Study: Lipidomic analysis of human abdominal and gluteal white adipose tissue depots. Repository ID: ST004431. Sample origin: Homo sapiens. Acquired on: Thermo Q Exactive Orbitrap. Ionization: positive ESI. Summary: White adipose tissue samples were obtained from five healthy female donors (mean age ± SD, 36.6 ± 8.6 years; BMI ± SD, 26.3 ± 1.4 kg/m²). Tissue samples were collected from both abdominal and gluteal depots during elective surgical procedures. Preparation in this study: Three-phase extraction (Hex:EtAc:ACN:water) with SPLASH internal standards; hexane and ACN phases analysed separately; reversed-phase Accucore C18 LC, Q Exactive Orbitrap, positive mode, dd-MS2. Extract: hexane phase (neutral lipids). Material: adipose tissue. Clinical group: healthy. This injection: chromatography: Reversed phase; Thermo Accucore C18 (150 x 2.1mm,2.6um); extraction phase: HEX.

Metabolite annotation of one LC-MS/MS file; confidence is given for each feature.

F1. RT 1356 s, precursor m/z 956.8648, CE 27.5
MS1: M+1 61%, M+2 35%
strong (>30%): 67.0550 [C5H7+] 69.0706 [C5H9+] 81.0705 [C6H9+] 83.0862 [C6H11+] 95.0861 [C7H11+] 97.1017 [C7H13+] 109.1016 [C8H13+] 121.1015 123.1171 135.1170 601.5195 [C39H69O4+] 629.5508 [C41H73O4+] 631.5665 [C41H75O4+] 657.5822 [C43H77O4+] 659.5976 [C43H79O4+]
medium (5-30%): 69.0455 71.0863 [C5H11+] 85.1018 [C6H13+] 93.0704 [C7H9+] 107.0859 [C8H11+] 111.1172 [C8H15+] 137.1326 [C10H17+] 149.1326 163.1482 [C12H19+] 263.2371 [C18H31O+] 265.2527 [C18H33O+] 321.3153 [C22H41O+] 603.5353 [C39H71O4+]
Result: triacylglycerol; TG 58:4; C61H110O6; [M+NH4]+.

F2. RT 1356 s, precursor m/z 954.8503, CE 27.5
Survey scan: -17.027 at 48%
strong (>30%): 67.0550 [C5H7+] 71.0863 [C5H11+] 81.0706 [C6H9+] 83.0862 [C6H11+] 85.1018 [C6H13+] 91.0548 [C7H7+] 95.0861 [C7H11+] 97.1017 [C7H13+] 105.0704 [C8H9+] 109.1017 [C8H13+] 121.1016 131.0858 [C10H11+] 133.1015 [C10H13+] 607.5666 [C39H75O4+] 633.5823 [C41H77O4+] 653.5511 [C43H73O4+]
medium (5-30%): 69.0706 [C5H9+] 93.0705 [C7H9+] 107.0860 [C8H11+] 111.1173 [C8H15+] 119.0859 [C9H11+] 123.1172 135.1171 145.1013 [C11H13+] 201.1640 [C15H21+] 203.1797 [C15H23+] 313.2529 [C22H33O+] 341.3052 [C21H41O3+]
Result: Lipid: TG 58:5 (C61H108O6, [M+NH4]+).

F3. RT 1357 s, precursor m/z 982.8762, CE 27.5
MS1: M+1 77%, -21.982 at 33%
strong (>30%): 69.0706 [C5H9+] 81.0706 [C6H9+] 83.0862 [C6H11+] 95.0861 [C7H11+] 97.1017 [C7H13+] 109.1016 [C8H13+] 121.1016 123.1172 135.1171 599.5044 [C39H67O4+] 683.5979 [C45H79O4+] 685.6135 [C45H81O4+]
medium (5-30%): 71.0863 [C5H11+] 79.0549 [C6H7+] 93.0705 [C7H9+] 105.0704 [C8H9+] 107.0860 [C8H11+] 111.1173 [C8H15+] 137.1328 [C10H17+] 149.1327 163.1484 [C12H19+] 265.2531 [C18H33O+] 603.5361 [C39H71O4+] 627.5353 [C41H71O4+] 631.5667 [C41H75O4+] 655.5663 [C43H75O4+] 659.5983 [C43H79O4+] 687.6292 [C45H83O4+]
Result: [M+NH4]+ of TG 60:5, C63H112O6 (rule-based lipid annotation).

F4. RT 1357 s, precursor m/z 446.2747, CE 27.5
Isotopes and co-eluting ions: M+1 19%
strong (>30%): 83.0862 [C6H11+] 111.0445 [C6H7O2+] 129.0549 [C6H9O3+] 147.0653 [C6H11O4+] 183.1019 [C10H15O3+] 201.1124 [C10H17O4+] 211.1332 [C12H19O3+] 229.1438 [C12H21O4+]
medium (5-30%): 55.0550 [C4H7+] 71.0499 [C4H7O+] 96.9628 96.9663 101.0602 [C5H9O2+] 101.0966 [C6H13O+] 141.0911 [C8H13O2+] 171.1017 [C9H15O3+] 189.1127 [C9H17O4+] 193.1228 [C12H17O2+] 231.1591 [C12H23O4+] 271.1906 [C15H27O4+] 283.1906 [C16H27O4+] 289.2012 [C15H29O5+] 339.1806 357.1907 429.2490 [C22H37O8+]
weak (<5%): 228.2464 301.2012 329.1593
Result: C22H40NO8+; most likely C22H36O8 as [M+NH4]+. No structure assigned. (p = 0.92).
Possible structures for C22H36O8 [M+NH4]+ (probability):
O=C1CCCCC(=O)OCCCCOC(=O)CCCCC(=O)OCCCCCCO1 (in silico) 0.09
CC1(C)COC(=O)CCCCC(=O)OCC(C)(C)COC(=O)CCCCC(=O)OC1 0.04
O=C1CCCCCCC(=O)OCCCCOC(=O)CCCCC(=O)OCCCCO1 (in silico) 0.03
something else 0.84

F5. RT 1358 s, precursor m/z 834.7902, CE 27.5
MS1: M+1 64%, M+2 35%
strong (>30%): 71.0863 [C5H11+] 81.0706 [C6H9+] 83.0862 [C6H11+] 85.1018 [C6H13+] 95.0861 [C7H11+] 97.1017 [C7H13+] 109.1017 [C8H13+] 577.5199 [C37H69O4+]
medium (5-30%): 67.0551 [C5H7+] 69.0707 [C5H9+] 96.9656 99.0810 [C6H11O+] 99.1175 [C7H15+] 111.1173 [C8H15+] 113.1329 [C8H17+] 121.1015 123.1171 135.1171 137.1329 [C10H17+] 149.1329 240.2689 [C16H34N+] 265.2529 [C18H33O+] 535.4731 [C34H63O4+] 537.5255 [C35H69O3+] 549.4897 [C35H65O4+] 561.5244 [C37H69O3+] 563.5027 575.5049
Result: C53H104NO5+; most likely C53H100O5 as [M+NH4]+. No structure assigned. (p = 0.94)

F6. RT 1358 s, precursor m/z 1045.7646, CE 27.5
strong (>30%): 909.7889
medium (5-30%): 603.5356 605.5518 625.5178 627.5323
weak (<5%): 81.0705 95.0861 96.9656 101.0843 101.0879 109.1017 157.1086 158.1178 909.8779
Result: Not annotated.

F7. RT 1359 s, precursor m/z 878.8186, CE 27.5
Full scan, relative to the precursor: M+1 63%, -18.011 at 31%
strong (>30%): 71.0863 [C5H11+] 81.0706 [C6H9+] 83.0862 [C6H11+] 85.1018 [C6H13+] 95.0861 [C7H11+] 97.1017 [C7H13+] 109.1016 [C8H13+] 551.5042 [C35H67O4+] 577.5197 [C37H69O4+] 579.5347 605.5508 [C39H73O4+]
medium (5-30%): 67.0550 [C5H7+] 69.0707 [C5H9+] 111.1172 [C8H15+] 121.1015 123.1171 125.1327 [C9H17+] 135.1170 137.1326 [C10H17+] 149.1326 151.1483 [C11H19+] 239.2370 [C16H31O+] 265.2527 [C18H33O+] 293.2840 [C20H37O+] 523.4730 [C33H63O4+] 578.5231 591.5353 [C38H71O4+] 633.5823 [C41H77O4+]
Result: triacylglycerol; TG 52:1; C55H104O6; [M+NH4]+.

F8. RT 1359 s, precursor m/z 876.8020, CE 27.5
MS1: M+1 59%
strong (>30%): 95.0861 [C7H11+] 577.5198 [C37H69O4+] 603.5353 [C39H71O4+]
medium (5-30%): 67.0550 [C5H7+] 69.0706 [C5H9+] 71.0863 [C5H11+] 81.0705 [C6H9+] 83.0862 [C6H11+] 85.1018 [C6H13+] 97.1017 [C7H13+] 109.1016 [C8H13+] 111.1172 [C8H15+] 121.1015 123.1171 135.1171 137.1326 [C10H17+] 149.1327 239.2371 [C16H31O+] 247.2422 [C18H31+] 265.2528 [C18H33O+] 575.5038 [C37H67O4+]
weak (<5%): 93.0704 [C7H9+] 107.0860 [C8H11+] 125.1328 151.1482 [C11H19+] 165.1640 339.2895 579.5345
Result: Lipid: TG 52:2 (C55H102O6, [M+NH4]+). Sum composition; the individual chains are not resolved.

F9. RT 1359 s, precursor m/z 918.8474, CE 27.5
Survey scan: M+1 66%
strong (>30%): 81.0705 [C6H9+] 83.0862 [C6H11+] 95.0861 [C7H11+] 97.1017 [C7H13+] 109.1016 [C8H13+] 591.5355 [C38H71O4+] 619.5668 [C40H75O4+] 631.5665 [C41H75O4+]
medium (5-30%): 67.0550 [C5H7+] 69.0706 [C5H9+] 71.0863 [C5H11+] 85.1018 [C6H13+] 93.0704 [C7H9+] 107.0860 [C8H11+] 111.1172 [C8H15+] 121.1015 123.1172 125.1328 [C9H17+] 135.1171 137.1327 [C10H17+] 149.1327 151.1483 [C11H19+] 165.1640 [C12H21+] 247.2422 [C18H31+] 265.2529 [C18H33O+] 293.2841 [C20H37O+] 603.5353 [C39H71O4+]
weak (<5%): 563.5043 [C36H67O4+]
Result: Level 3: TG 55:2 | C58H108O6 | [M+NH4]+.

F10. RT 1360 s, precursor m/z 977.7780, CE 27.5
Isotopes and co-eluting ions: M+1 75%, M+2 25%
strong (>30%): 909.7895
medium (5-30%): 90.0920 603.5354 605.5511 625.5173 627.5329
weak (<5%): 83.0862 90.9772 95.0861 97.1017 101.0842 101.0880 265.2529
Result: Not annotated.

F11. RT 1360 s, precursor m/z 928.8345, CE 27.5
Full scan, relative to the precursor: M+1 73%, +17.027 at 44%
strong (>30%): 67.0550 [C5H7+] 71.0863 [C5H11+] 81.0705 [C6H9+] 83.0862 [C6H11+] 85.1018 [C6H13+] 91.0548 [C7H7+] 95.0861 [C7H11+] 97.1017 [C7H13+] 109.1016 [C8H13+] 119.0859 [C9H11+] 133.1014 [C10H13+] 203.1796 [C15H23+] 341.3052 [C21H41O3+] 607.5666 [C39H75O4+] 627.5352 [C41H71O4+]
medium (5-30%): 69.0706 [C5H9+] 93.0704 [C7H9+] 105.0703 [C8H9+] 107.0859 [C8H11+] 111.1172 [C8H15+] 117.0703 [C9H9+] 121.1015 123.1171 131.0858 [C10H11+] 147.1170 [C11H15+] 269.2266 [C20H29+] 287.2372 [C20H31O+] 629.5502
Result: Level 3: TG 56:4 | C59H106O6 | [M+NH4]+.

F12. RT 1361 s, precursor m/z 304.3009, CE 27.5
strong (>30%): 304.3002 [precursor]
medium (5-30%): 58.0660 [C3H8N+] 91.0548 [C7H7+] 182.1178 212.2375 [C14H30N+]
weak (<5%): 59.0499 82.0659 96.9623 96.9652
Result: [M]+ of C21H38N: Benzododecinium, CCCCCCCCCCCC[N+](C)(C)Cc1ccccc1, or an isomer much like it. (p = 0.99).
Possible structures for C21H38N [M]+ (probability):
Benzododecinium, CCCCCCCCCCCC[N+](C)(C)Cc1ccccc1 0.99
something else 0.01

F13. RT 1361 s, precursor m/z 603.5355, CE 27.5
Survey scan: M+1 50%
strong (>30%): 67.0550 [C5H7+] 69.0706 [C5H9+] 81.0705 [C6H9+] 83.0861 [C6H11+] 95.0860 [C7H11+] 97.1016 [C7H13+] 109.1015 [C8H13+] 121.1014 135.1169 603.5349 [precursor]
medium (5-30%): 55.0550 [C4H7+] 57.0707 [C4H9+] 71.0862 [C5H11+] 79.0549 [C6H7+] 85.1017 [C6H13+] 93.0704 [C7H9+] 107.0859 [C8H11+] 111.0807 [C7H11O+] 111.1171 [C8H15+] 123.1170 137.1325 [C10H17+] 149.1326 151.1482 [C11H19+] 153.1274 [C10H17O+] 163.1481 [C12H19+] 165.1638 [C12H21+] 247.2420 265.2526
Result: The ion is C39H71O4+. Class: Glycerolipids. (p = 1.00)

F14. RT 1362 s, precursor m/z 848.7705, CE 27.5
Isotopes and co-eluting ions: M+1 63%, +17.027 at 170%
strong (>30%): 69.0707 [C5H9+] 71.0863 [C5H11+] 81.0706 [C6H9+] 83.0862 [C6H11+] 85.1018 [C6H13+] 95.0861 [C7H11+] 97.1017 [C7H13+] 109.1016 [C8H13+] 549.4884 [C35H65O4+] 575.5040 [C37H67O4+] 577.5195 [C37H69O4+]
medium (5-30%): 67.0550 [C5H7+] 93.0704 [C7H9+] 107.0859 [C8H11+] 111.1172 [C8H15+] 121.1015 123.1171 135.1170 137.1326 [C10H17+] 149.1327 151.1483 [C11H19+] 219.2109 [C16H27+] 237.2215 [C16H29O+] 239.2371 [C16H31O+] 247.2422 [C18H31+] 265.2528 [C18H33O+] 551.5035 [C35H67O4+] 603.5350 [C39H71O4+]
Result: [M+NH4]+ of TG 50:2, C53H98O6 (rule-based lipid annotation).

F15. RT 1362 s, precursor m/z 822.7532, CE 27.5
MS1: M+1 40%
strong (>30%): 57.0707 [C4H9+] 69.0707 [C5H9+] 71.0863 [C5H11+] 81.0706 [C6H9+] 83.0862 [C6H11+] 85.1018 [C6H13+] 95.0861 [C7H11+] 97.1017 [C7H13+] 109.1016 [C8H13+] 523.4731 [C33H63O4+] 549.4884 [C35H65O4+] 577.5193 [C37H69O4+]
medium (5-30%): 57.0343 [C3H5O+] 67.0550 [C5H7+] 99.0809 [C6H11O+] 99.1173 [C7H15+] 111.1172 [C8H15+] 121.1015 123.1171 125.1328 [C9H17+] 135.1170 137.1327 [C10H17+] 211.2059 [C14H27O+] 239.2371 [C16H31O+] 265.2526 523.5093 [C34H67O3+] 551.5034 563.5413 [C37H71O3+]
Result: triacylglycerol; TG 48:1; C51H96O6; [M+NH4]+. Sum composition; the individual chains are not resolved.

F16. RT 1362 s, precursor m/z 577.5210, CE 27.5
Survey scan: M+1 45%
strong (>30%): 57.0708 [C4H9+] 67.0550 [C5H7+] 69.0706 [C5H9+] 71.0863 [C5H11+] 81.0705 [C6H9+] 83.0862 [C6H11+] 85.1018 [C6H13+] 95.0861 [C7H11+] 97.1017 [C7H13+] 109.1016 [C8H13+] 577.5196 [precursor]
medium (5-30%): 55.0551 [C4H7+] 79.0549 [C6H7+] 93.0705 [C7H9+] 107.0860 [C8H11+] 111.1173 [C8H15+] 121.1015 123.1172 125.1328 [C9H17+] 135.1171 137.1327 [C10H17+] 149.1327 151.1483 [C11H19+] 165.1640 [C12H21+] 239.2373 [C16H31O+] 247.2423 [C18H31+] 265.2529 [C18H33O+]
weak (<5%): 99.1173 [C7H15+]
Result: The ion is C37H69O4+. (p = 1.00)

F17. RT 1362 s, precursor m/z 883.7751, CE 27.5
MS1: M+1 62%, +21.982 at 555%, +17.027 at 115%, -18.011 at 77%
strong (>30%): 883.7733 [precursor]
medium (5-30%): 71.0863 [C5H11+] 81.0706 [C6H9+] 83.0862 [C6H11+] 95.0861 [C7H11+] 97.1017 [C7H13+] 109.1016 [C8H13+] 551.5042 577.5197 579.5354 599.5016 [C37H68NaO4+] 601.5174 [C37H70NaO4+] 605.5513 627.5328 [C39H72NaO4+]
weak (<5%): 67.0550 [C5H7+] 69.0707 [C5H9+] 85.1018 [C6H13+] 96.9655 111.1172 [C8H15+] 121.1015 123.1172 135.1171 137.1327 [C10H17+] 239.2372 [C16H31O+] 265.2529 [C18H33O+] 573.4861 [C35H66NaO4+] 609.5685 610.5733
Result: C55H104NaO6+; most likely C55H104O6 as [M+Na]+. No structure assigned. (p = 0.96)

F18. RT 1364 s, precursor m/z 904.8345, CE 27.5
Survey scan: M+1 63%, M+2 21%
strong (>30%): 81.0705 [C6H9+] 95.0861 [C7H11+] 603.5353 [C39H71O4+] 605.5511 [C39H73O4+]
medium (5-30%): 67.0550 [C5H7+] 69.0706 [C5H9+] 71.0863 [C5H11+] 83.0862 [C6H11+] 85.1018 [C6H13+] 93.0704 [C7H9+] 97.1017 [C7H13+] 109.1016 [C8H13+] 111.1172 [C8H15+] 121.1015 123.1171 135.1170 137.1326 [C10H17+] 149.1326 247.2421 [C18H31+] 265.2527 [C18H33O+]
weak (<5%): 107.0859 [C8H11+] 125.1327 151.1483 [C11H19+] 163.1482 165.1639 267.2684 [C18H35O+] 339.2895 [C21H39O3+] 341.3054
Result: Level 3: TG 54:2 | C57H106O6 | [M+NH4]+. Sum composition; the individual chains are not resolved.

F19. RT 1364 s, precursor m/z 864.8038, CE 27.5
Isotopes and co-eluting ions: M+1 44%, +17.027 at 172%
strong (>30%): 71.0863 [C5H11+] 81.0705 [C6H9+] 83.0861 [C6H11+] 85.1018 [C6H13+] 95.0860 [C7H11+] 97.1017 [C7H13+] 109.1016 [C8H13+] 563.5040 [C36H67O4+] 565.5196 [C36H69O4+] 577.5196 [C37H69O4+] 591.5352 [C38H71O4+]
medium (5-30%): 67.0550 [C5H7+] 69.0706 [C5H9+] 99.1173 [C7H15+] 111.1172 [C8H15+] 121.1015 123.1171 125.1327 [C9H17+] 135.1170 137.1326 [C10H17+] 149.1326 151.1482 [C11H19+] 239.2370 [C16H31O+] 247.2421 [C18H31+] 265.2527 [C18H33O+] 551.5037 [C35H67O4+] 579.5344 605.5507 [C39H73O4+]
Result: Level 3: TG 51:1 | C54H102O6 | [M+NH4]+.

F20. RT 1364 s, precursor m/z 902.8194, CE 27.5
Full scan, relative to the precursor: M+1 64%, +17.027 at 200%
strong (>30%): 95.0860 [C7H11+] 603.5353 [C39H71O4+]
medium (5-30%): 67.0550 [C5H7+] 69.0706 [C5H9+] 71.0862 [C5H11+] 81.0705 [C6H9+] 83.0861 [C6H11+] 97.1017 [C7H13+] 109.1016 [C8H13+] 111.1172 [C8H15+] 121.1014 123.1171 135.1170 149.1326 247.2422 [C18H31+] 265.2527 [C18H33O+] 339.2895 [C21H39O3+] 601.5192 [C39H69O4+] 605.5499
weak (<5%): 67.0596 79.0549 85.1018 93.0704 [C7H9+] 107.0859 [C8H11+] 137.1326 151.1483 163.1482 165.1639
Result: [M+NH4]+ of TG 54:3, C57H104O6 (rule-based lipid annotation).
